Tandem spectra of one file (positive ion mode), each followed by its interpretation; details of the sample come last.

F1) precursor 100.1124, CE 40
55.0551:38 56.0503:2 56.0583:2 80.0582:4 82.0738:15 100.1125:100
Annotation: Composition C6H14N+; not identified further. tR 223 s.

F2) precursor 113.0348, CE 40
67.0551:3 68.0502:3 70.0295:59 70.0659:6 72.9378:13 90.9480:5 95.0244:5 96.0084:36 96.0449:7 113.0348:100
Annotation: Level 2: Uracil | C4H4N2O2 | [M+H]+ | [nH]1c(=O)cc[nH]c1=O Isomers are not excluded. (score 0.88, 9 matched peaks). tR 223 s.

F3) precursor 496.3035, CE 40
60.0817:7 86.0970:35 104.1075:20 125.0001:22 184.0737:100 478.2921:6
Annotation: [M+H]+ of PC 15:0, C23H46NO8P. tR 222 s.

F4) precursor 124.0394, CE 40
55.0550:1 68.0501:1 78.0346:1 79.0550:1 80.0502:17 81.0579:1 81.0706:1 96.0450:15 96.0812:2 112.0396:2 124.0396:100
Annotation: [M+H]+ of nicotinic acid (C6H5NO2); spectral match. O=C(O)c1cccnc1 Could also be Isonicotinic acid (O=C(O)c1ccncc1). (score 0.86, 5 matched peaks). tR 224 s.

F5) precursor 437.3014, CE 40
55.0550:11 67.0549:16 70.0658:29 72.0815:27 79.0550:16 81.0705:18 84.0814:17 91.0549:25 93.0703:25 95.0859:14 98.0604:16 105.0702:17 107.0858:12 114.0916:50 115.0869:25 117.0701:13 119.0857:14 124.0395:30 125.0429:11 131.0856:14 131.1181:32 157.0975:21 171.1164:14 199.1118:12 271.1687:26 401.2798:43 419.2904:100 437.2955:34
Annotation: Ion formula probably C24H41N2O5+. tR 223 s.

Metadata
Species: Mus musculus
MS platform: ABI Sciex 5600 TripleTOF
Preparation in this study: Feces thawed on ice, homogenized in methanol/water (80:20), centrifuged, filtered; reversed-phase UPLC BEH C18 with ABI Sciex 5600 TripleTOF.
Study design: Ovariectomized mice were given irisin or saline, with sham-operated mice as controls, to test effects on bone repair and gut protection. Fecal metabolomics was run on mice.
Material: Feces
Treatment: ovariectomy plus saline injection
This injection: sample source: feces; chromatography: Reversed phase; ACQUITY UPLC BEH C18 (100 x 2.1mm,1.7um)
Data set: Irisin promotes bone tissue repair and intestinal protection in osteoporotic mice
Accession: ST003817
